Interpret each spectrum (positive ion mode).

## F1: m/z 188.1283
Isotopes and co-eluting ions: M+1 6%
m/z 55.0550 y 3; m/z 57.0344 y 7 id C3H5O+; m/z 71.0499 y 5 id C4H7O+; m/z 72.0816 y 41 id C4H10N+; m/z 86.0971 y 100 id C5H12N+; m/z 118.0866 y 25 id C5H12NO2+; m/z 132.1021 y 51 id C6H14NO2+; m/z 142.1228 y 34 id C8H16NO+; m/z 146.0603 y 4
What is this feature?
Likely formula C9H17NO3 ([M+H]+, ion C9H18NO3+). Likely class: Carboxylic acids and derivatives. tR 3.5 min.

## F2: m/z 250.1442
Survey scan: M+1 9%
m/z 57.0708 y 9 id C4H9+; m/z 86.0972 y 100 id C5H12N+; m/z 91.0550 y 89 id C7H7+; m/z 103.0550 y 8 id C8H7+; m/z 120.0812 y 52 id C8H10N+; m/z 132.1021 y 64 id C6H14NO2+; m/z 166.0866 y 50 id C9H12NO2+; m/z 204.1387 y 50 id C13H18NO+; m/z 250.1438 y 14 id C14H20NO3+ precursor
Identity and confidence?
Composition C14H20NO3+; not identified further. Likely class: Carboxylic acids and derivatives. tR 3.1 min.

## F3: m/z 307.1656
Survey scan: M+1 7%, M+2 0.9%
m/z 91.0549 y 6 id C7H7+; m/z 93.0705 y 4 id C7H9+; m/z 95.0497 y 3; m/z 123.0681 y 5; m/z 124.0759 y 7 id C7H10NO+; m/z 126.0915 y 5 id C7H12NO+; m/z 136.0758 y 51 id C8H10NO+; m/z 138.0915 y 38 id C8H12NO+; m/z 152.0708 y 16 id C8H10NO2+; m/z 164.0707 y 100 id C9H10NO2+; m/z 170.0813 y 9 id C8H12NO3+; m/z 182.0813 y 43 id C9H12NO3+; m/z 289.1544 y 17 id C16H21N2O3+; m/z 307.1653 y 29 id C16H23N2O4+ precursor
Identity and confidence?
Composition C16H23N2O4+; not identified further. tR 3.6 min.

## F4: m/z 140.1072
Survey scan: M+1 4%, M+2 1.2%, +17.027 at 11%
m/z 55.0551 y 2 id C4H7+; m/z 56.0504 y 1 id C3H6N+; m/z 67.0552 y 3 id C5H7+; m/z 69.0709 y 1 id C5H9+; m/z 84.0455 y 1 id C4H6NO+; m/z 95.0863 y 8 id C7H11+; m/z 96.0452 y 1 id C5H6NO+; m/z 105.0703 y 1 id C8H9+; m/z 107.0733 y 1 id C7H9N+•; m/z 110.0605 y 7 id C6H8NO+; m/z 111.0684 y 12; m/z 112.0761 y 5 id C6H10NO+; m/z 122.0966 y 8 id C8H12N+; m/z 123.0808 y 7 id C8H11O+; m/z 140.1072 y 100 id C8H14NO+ precursor
What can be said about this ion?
Composition C8H14NO+; not identified further. tR 3.4 min.

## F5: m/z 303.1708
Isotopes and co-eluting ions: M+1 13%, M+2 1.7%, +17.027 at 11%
m/z 79.0551 y 3; m/z 81.0581 y 3; m/z 96.0814 y 4 id C6H10N+; m/z 120.0812 y 13 id C8H10N+; m/z 121.0889 y 11 id C8H11N+•; m/z 124.0760 y 19 id C7H10NO+; m/z 138.0913 y 3; m/z 180.1021 y 100 id C10H14NO2+; m/z 303.1700 y 22 id C17H23N2O3+ precursor
What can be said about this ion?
Tentative composition C17H23N2O3+. tR 3.1 min.

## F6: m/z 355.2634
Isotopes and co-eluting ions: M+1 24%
m/z 67.0551 y 4 id C5H7+; m/z 79.0549 y 5 id C6H7+; m/z 81.0706 y 8 id C6H9+; m/z 91.0548 y 7 id C7H7+; m/z 93.0704 y 5 id C7H9+; m/z 95.0859 y 4 id C7H11+; m/z 105.0703 y 9 id C8H9+; m/z 107.0859 y 4 id C8H11+; m/z 117.0703 y 3 id C9H9+; m/z 119.0857 y 5 id C9H11+; m/z 131.0856 y 4 id C10H11+; m/z 133.1013 y 4 id C10H13+; m/z 145.1013 y 6 id C11H13+; m/z 147.1171 y 4 id C11H15+; m/z 157.1012 y 2 id C12H13+; m/z 159.1168 y 6 id C12H15+; m/z 161.1326 y 2 id C12H17+; m/z 173.1326 y 2 id C13H17+; m/z 199.1486 y 3 id C15H19+; m/z 213.1635 y 3 id C16H21+; m/z 337.2524 y 4 id C24H33O+; m/z 355.2628 y 100 id C24H35O2+ precursor
Annotation?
Composition C24H35O2+; not identified further. Possibly formed in the source. tR 3.5 min.

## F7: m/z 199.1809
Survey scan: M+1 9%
m/z 55.0553 y 9 id C4H7+; m/z 72.0452 y 13 id C3H6NO+; m/z 74.0973 y 100 id C4H12N+; m/z 83.0863 y 4; m/z 100.0762 y 27 id C5H10NO+; m/z 199.1808 y 94 id C11H23N2O+ precursor
What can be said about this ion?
Likely formula C11H22N2O ([M+H]+, ion C11H23N2O+). Likely class: Organic carbonic acids and derivatives. tR 3.2 min.
Possible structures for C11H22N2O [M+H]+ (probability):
  3-cyclohexyl-1,1-diethylurea, CCN(CC)C(=O)NC1CCCCC1 (0.20)
  other (0.80)

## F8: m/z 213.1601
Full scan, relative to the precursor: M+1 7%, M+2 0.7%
m/z 55.0552 y 9 id C4H7+; m/z 70.0296 y 4 id C3H4NO+; m/z 70.0660 y 12 id C4H8N+; m/z 83.0863 y 4; m/z 88.0764 y 100 id C4H10NO+; m/z 114.0553 y 5 id C5H8NO2+; m/z 119.0500 y 4; m/z 131.0816 y 7 id C5H11N2O2+; m/z 213.1600 y 97 id C11H21N2O2+ precursor
Annotation?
Composition C11H21N2O2+; not identified further. tR 3.2 min.

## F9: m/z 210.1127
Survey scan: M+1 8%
m/z 67.0551 y 3; m/z 79.0549 y 3; m/z 95.0862 y 5 id C7H11+; m/z 96.0814 y 5 id C6H10N+; m/z 110.0605 y 10 id C6H8NO+; m/z 111.0683 y 3; m/z 123.0809 y 4 id C8H11O+; m/z 124.0760 y 100 id C7H10NO+; m/z 138.0917 y 3; m/z 164.1072 y 19 id C10H14NO+; m/z 165.0909 y 5 id C10H13O2+; m/z 192.1021 y 25 id C11H14NO2+; m/z 210.1127 y 81 id C11H16NO3+ precursor
Best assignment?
Likely formula C11H15NO3 ([M+H]+, ion C11H16NO3+). tR 3.3 min.

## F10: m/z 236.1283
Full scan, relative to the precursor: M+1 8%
m/z 71.0500 y 4 id C4H7O+ from *C(=O)CCC; m/z 72.0816 y 14; m/z 86.0972 y 4; m/z 91.0548 y 13; m/z 103.0548 y 10 id C8H7+; m/z 118.0868 y 9; m/z 120.0811 y 100 id C8H10N+ phenylalanine immonium; m/z 152.0166 y 7; m/z 166.0865 y 84 id C9H12NO2+ from *NC(Cc1ccccc1)C(=O)O; m/z 190.1230 y 13 id C12H16NO+; m/z 236.1280 y 20 id C13H18NO3+ precursor
Best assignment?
Putatively Phe-C4:0 (C13H17NO3, [M+H]+): CCCC(=O)NC(Cc1ccccc1)C(=O)O Regioisomers cannot be ruled out by MS2. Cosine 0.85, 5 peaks. tR 3.3 min.

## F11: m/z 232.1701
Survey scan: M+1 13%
m/z 118.0656 y 5 id C8H8N+; m/z 132.0809 y 12 id C9H10N+; m/z 144.0812 y 4 id C10H10N+; m/z 158.0969 y 6 id C11H12N+; m/z 159.1047 y 5; m/z 174.1280 y 100 id C12H16N+; m/z 232.1698 y 61 id C15H22NO+ precursor
What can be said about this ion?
Likely formula C15H21NO ([M+H]+, ion C15H22NO+). tR 3.1 min.

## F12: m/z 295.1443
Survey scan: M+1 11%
m/z 91.0548 y 1 id C7H7+; m/z 106.0657 y 1 id C7H8N+; m/z 117.0577 y 3 id C8H7N+•; m/z 120.0812 y 1 id C8H10N+; m/z 130.0654 y 7 id C9H8N+; m/z 132.0811 y 1 id C9H10N+; m/z 136.0760 y 1 id C8H10NO+; m/z 164.0707 y 2 id C9H10NO2+; m/z 174.1281 y 1 id C12H16N+; m/z 194.0965 y 1 id C14H12N+; m/z 206.0839 y 2 id C14H10N2+•; m/z 207.0912 y 1 id C14H11N2+; m/z 219.0918 y 3 id C15H11N2+; m/z 220.0994 y 5 id C15H12N2+•; m/z 221.1077 y 6 id C15H13N2+; m/z 222.1151 y 1 id C15H14N2+•; m/z 233.1074 y 2 id C16H13N2+; m/z 234.1153 y 2 id C16H14N2+•; m/z 235.1232 y 7 id C16H15N2+; m/z 277.1333 y 1 id C18H17N2O+; m/z 280.1208 y 2 id C17H16N2O2+•; m/z 295.1445 y 100 id C18H19N2O2+ precursor
Best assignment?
Composition C18H19N2O2+; not identified further. Likely class: Indoles and derivatives. tR 3.2 min.

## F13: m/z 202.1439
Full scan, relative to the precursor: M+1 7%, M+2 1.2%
m/z 71.0500 y 11 id C4H7O+; m/z 72.0815 y 7 id C4H10N+; m/z 86.0971 y 100 id C5H12N+; m/z 118.0870 y 7 id C5H12NO2+; m/z 132.1021 y 68 id C6H14NO2+; m/z 156.1385 y 19 id C9H18NO+; m/z 186.0918 y 4
Identity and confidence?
Likely formula C10H19NO3 ([M+H]+, ion C10H20NO3+). Likely class: Carboxylic acids and derivatives. tR 3.3 min.

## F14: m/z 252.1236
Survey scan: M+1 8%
m/z 71.0502 y 5 id C4H7O+ from *C(=O)CCC; m/z 72.0818 y 6; m/z 91.0549 y 31 id C7H7+ benzyl/tropylium; m/z 95.0500 y 8 id C6H7O+ from *c1ccc(O)cc1; m/z 107.0498 y 6; m/z 119.0495 y 18 id C8H7O+; m/z 123.0445 y 10 id C7H7O2+; m/z 136.0759 y 91 id C8H10NO+ tyrosine immonium; m/z 165.0548 y 38 id C9H9O3+ from *C(Cc1ccc(O)cc1)C(=O)O; m/z 182.0814 y 100 id C9H12NO3+ from *NC(Cc1ccc(O)cc1)C(=O)O; m/z 206.1176 y 22 id C12H16NO2+; m/z 252.1226 y 11 id C13H18NO4+ precursor
What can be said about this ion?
[M+H]+, C13H17NO4, C(=O)(O)C(Cc1ccc(O)cc1)NC(=O)CCC, Tyr-C4:0 [level 2] A positional isomer or stereoisomer could give the same spectrum. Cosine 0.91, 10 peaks. tR 3.7 min.

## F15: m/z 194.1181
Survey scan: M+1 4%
m/z 79.0552 y 9 id C6H7+; m/z 88.0764 y 48 id C4H10NO+; m/z 95.0495 y 3; m/z 107.0497 y 84 id C7H7O+; m/z 134.0967 y 7 id C9H12N+; m/z 194.1178 y 100 id C11H16NO2+ precursor
Identity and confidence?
Likely formula C11H15NO2 ([M+H]+, ion C11H16NO2+). tR 3.2 min.
Possible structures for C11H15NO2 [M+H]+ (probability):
  2-(morpholin-4-ylmethyl)phenol, Oc1ccccc1CN1CCOCC1 (0.14)
  other (0.86)

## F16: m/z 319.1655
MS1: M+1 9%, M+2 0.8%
m/z 79.0549 y 11 id C6H7+; m/z 91.0550 y 3; m/z 93.0705 y 7 id C7H9+; m/z 95.0498 y 3; m/z 103.0550 y 3; m/z 106.0656 y 40 id C7H8N+; m/z 107.0734 y 8; m/z 120.0812 y 9 id C8H10N+; m/z 124.0758 y 6 id C7H10NO+; m/z 132.0809 y 5 id C9H10N+; m/z 134.0602 y 21 id C8H8NO+; m/z 148.0758 y 86 id C9H10NO+; m/z 166.0864 y 100 id C9H12NO2+; m/z 194.0813 y 54 id C10H12NO3+; m/z 231.1497 y 4; m/z 259.1436 y 4; m/z 273.1597 y 44 id C16H21N2O2+; m/z 291.1703 y 11 id C16H23N2O3+; m/z 301.1548 y 63 id C17H21N2O3+; m/z 319.1652 y 54 id C17H23N2O4+ precursor
What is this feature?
Likely formula C17H22N2O4 ([M+H]+, ion C17H23N2O4+). tR 3.5 min.

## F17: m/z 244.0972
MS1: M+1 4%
m/z 79.0550 y 20 id C6H7+; m/z 91.0548 y 1 id C7H7+; m/z 95.0499 y 2 id C6H7O+; m/z 96.0450 y 30 id C5H6NO+; m/z 103.0548 y 30 id C8H7+; m/z 105.0451 y 1; m/z 107.0496 y 9 id C7H7O+; m/z 131.0494 y 19 id C9H7O+; m/z 149.0599 y 5 id C9H9O2+; m/z 244.0971 y 100 id C14H14NO3+ precursor
Identity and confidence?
Composition C14H14NO3+; not identified further. tR 3.7 min.
Possible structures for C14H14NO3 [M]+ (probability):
  2-(3-hydroxypyridin-1-ium-1-yl)-3-phenylpropanoate, O=C(O)C(Cc1ccccc1)[n+]1cccc(O)c1 (0.30)
  other (0.70)

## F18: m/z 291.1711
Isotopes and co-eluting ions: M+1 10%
m/z 84.0815 y 4 id C5H10N+; m/z 106.0657 y 24 id C7H8N+; m/z 107.0735 y 9; m/z 132.0843 y 9; m/z 166.0865 y 100 id C9H12NO2+; m/z 291.1710 y 13 id C16H23N2O3+ precursor
What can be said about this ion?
Tentative composition C16H23N2O3+. tR 3.2 min.

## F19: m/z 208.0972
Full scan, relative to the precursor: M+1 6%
m/z 103.0548 y 11 id C8H7+; m/z 120.0811 y 100 id C8H10N+ phenylalanine immonium; m/z 162.0915 y 25 id C10H12NO+; m/z 166.0864 y 43 id C9H12NO2+
What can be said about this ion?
Putatively N-acetylphenylalanine (C11H13NO3, [M+H]+): CC(=O)NC(Cc1ccccc1)C(=O)O Regioisomers cannot be ruled out by MS2. tR 3.6 min.

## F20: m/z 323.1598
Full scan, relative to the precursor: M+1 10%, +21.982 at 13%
m/z 79.0549 y 3; m/z 81.0580 y 4; m/z 96.0815 y 4 id C6H10N+; m/z 124.0759 y 31 id C7H10NO+; m/z 136.0759 y 34 id C8H10NO+; m/z 164.0708 y 40 id C9H10NO2+; m/z 182.0814 y 100 id C9H12NO3+; m/z 306.1339 y 4; m/z 323.1602 y 6 id C16H23N2O5+ precursor
Identity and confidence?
Tentative composition C16H23N2O5+. tR 3.9 min.

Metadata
Source: Homo sapiens
Mass spectrometer: Thermo Q Exactive HF hybrid Orbitrap
Run details: time: infancy; clinical group: peanut allergic; material: feces; allergic infant: Allergic infant; chromatography: HILIC; SeQuant ZIC-pHILIC (150 x 2.1 mm,5um)
Data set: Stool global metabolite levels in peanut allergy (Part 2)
